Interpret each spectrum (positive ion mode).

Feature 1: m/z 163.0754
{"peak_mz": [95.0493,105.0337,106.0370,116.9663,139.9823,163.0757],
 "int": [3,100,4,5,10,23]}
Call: Composition C10H11O2+; not identified further. tR 0.1 min.
Assigned peaks: 163.0757 = precursor; 105.0337 = C7H5O+ (loss of C3H6O)
Chance of each structure for C10H10O2 [M+H]+: Allyl benzoate, C=CCOC(=O)c1ccccc1: 0.48; Benzoylacetone, CC(=O)CC(=O)c1ccccc1: 0.17; other: 0.35

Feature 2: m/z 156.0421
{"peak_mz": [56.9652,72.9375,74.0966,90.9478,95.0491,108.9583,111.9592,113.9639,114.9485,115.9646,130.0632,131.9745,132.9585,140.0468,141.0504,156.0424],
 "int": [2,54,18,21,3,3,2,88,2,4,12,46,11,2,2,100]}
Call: No confident match or formula. tR 0.1 min.

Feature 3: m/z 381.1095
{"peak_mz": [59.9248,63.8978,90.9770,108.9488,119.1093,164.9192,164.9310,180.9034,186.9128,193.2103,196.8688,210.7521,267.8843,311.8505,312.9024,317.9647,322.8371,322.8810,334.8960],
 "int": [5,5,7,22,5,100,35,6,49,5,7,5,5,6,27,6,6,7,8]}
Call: Not annotated. tR 0.2 min.

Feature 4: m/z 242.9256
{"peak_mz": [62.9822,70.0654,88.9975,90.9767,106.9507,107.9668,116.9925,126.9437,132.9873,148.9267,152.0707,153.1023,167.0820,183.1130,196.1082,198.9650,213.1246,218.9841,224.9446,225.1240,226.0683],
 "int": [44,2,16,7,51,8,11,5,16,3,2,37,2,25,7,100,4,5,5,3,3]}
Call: Unassigned. tR 0.2 min.

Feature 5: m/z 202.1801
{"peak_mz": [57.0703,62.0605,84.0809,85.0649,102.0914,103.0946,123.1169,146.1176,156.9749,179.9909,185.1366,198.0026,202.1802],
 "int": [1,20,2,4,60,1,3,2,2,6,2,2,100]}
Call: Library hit: 4-Hydroxy-1-(2-hydroxyethyl)-2,2,6,6-tetramethylpiperidine; C11H23NO2; [M+H]+; CC1(C)CC(O)CC(C)(C)N1CCO. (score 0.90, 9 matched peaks). tR 0.3 min.
Assigned peaks: 202.1802 = precursor; 146.1176 = C7H16NO2+ (loss of C4H8); 123.1169 = C9H15+ (loss of C2H9NO2); 102.0914 = C5H12NO+; 85.0649 = C5H9O+; 84.0809 = C5H10N+ tetrahydropyridinium (piperidine type); 62.0605 = C2H8NO+

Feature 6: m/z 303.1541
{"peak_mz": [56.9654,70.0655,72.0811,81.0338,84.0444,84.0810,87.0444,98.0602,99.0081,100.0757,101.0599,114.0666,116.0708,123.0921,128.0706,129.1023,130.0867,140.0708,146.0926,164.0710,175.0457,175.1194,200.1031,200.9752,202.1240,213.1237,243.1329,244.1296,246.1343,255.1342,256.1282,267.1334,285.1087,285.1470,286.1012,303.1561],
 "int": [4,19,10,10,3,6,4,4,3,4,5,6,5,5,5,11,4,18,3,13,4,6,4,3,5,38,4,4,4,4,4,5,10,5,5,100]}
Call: Composition C13H23N2O6+; not identified further. tR 0.3 min.
Assigned peaks: 303.1561 = precursor; 267.1334 = C13H19N2O4+ (loss of 2 H2O); 255.1342 = C12H19N2O4+ (loss of CH4O2); 246.1343 = C11H20NO5+ (loss of C2H3NO); 213.1237 = C10H17N2O3+ (loss of C3H6O3); 164.0710 = C9H10NO2+; 140.0708 = C7H10NO2+; 130.0867 = C6H12NO2+; 129.1023 = C6H13N2O+; 128.0706 = C6H10NO2+; 123.0921 = C7H11N2+; 116.0708 = C5H10NO2+; 101.0599 = C5H9O2+; 100.0757 = C5H10NO+; 99.0081 = C4H3O3+; 98.0602 = C5H8NO+; 87.0444 = C4H7O2+; 84.0810 = C5H10N+; 84.0444 = C4H6NO+; 81.0338 = C5H5O+; 72.0811 = C4H10N+; 70.0655 = C4H8N+

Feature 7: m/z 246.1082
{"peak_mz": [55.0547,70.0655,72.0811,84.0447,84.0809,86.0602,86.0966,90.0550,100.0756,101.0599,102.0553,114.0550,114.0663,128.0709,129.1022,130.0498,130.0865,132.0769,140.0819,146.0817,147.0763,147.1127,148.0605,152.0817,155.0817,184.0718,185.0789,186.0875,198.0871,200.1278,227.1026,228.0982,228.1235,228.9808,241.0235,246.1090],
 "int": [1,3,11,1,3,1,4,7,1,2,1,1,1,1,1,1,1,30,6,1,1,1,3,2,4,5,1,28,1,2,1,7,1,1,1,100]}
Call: Composition C9H16N3O5+; not identified further. tR 0.3 min.
Assigned peaks: 246.1090 = precursor; 228.0982 = C9H14N3O4+ (loss of H2O); 198.0871 = C8H12N3O3+ (loss of CH4O2); 186.0875 = C7H12N3O3+ (loss of C2H4O2); 184.0718 = C7H10N3O3+ (loss of C2H6O2); 155.0817 = C7H11N2O2+ (loss of C2H5NO3); 152.0817 = C7H10N3O+ (loss of C2H6O4); 148.0605 = C5H10NO4+ (loss of C4H6N2O); 147.1127 = C6H15N2O2+ (loss of C3HNO3); 140.0819 = C6H10N3O+; 132.0769 = C4H10N3O2+; 130.0865 = C6H12NO2+; 130.0498 = C5H8NO3+; 129.1022 = C6H13N2O+; 114.0663 = C4H8N3O+; 114.0550 = C5H8NO2+; 101.0599 = C5H9O2+; 90.0550 = C3H8NO2+; 86.0966 = C5H12N+; 86.0602 = C4H8NO+; 84.0809 = C5H10N+; 84.0447 = C4H6NO+; 72.0811 = C4H10N+; 70.0655 = C4H8N+; 55.0547 = C4H7+

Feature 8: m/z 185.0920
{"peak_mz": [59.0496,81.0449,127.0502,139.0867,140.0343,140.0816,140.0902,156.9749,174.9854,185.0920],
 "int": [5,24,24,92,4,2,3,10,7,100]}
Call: C8H13N2O3+; most likely C8H12N2O3 as [M+H]+. No structure assigned. tR 0.3 min.
Assigned peaks: 185.0920 = precursor; 140.0343 = C6H6NO3+ (loss of C2H7N); 139.0867 = C7H11N2O+ (loss of CH2O2); 127.0502 = C5H7N2O2+ (loss of C3H6O); 81.0449 = C4H5N2+; 59.0496 = C3H7O+

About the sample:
Organism or sample type: Homo sapiens
MS platform: Q Exactive
Method: C18 RP-UHPLC Q Exactive positive
Swab type: S1
Extract: 100% water
Material: feces
Project: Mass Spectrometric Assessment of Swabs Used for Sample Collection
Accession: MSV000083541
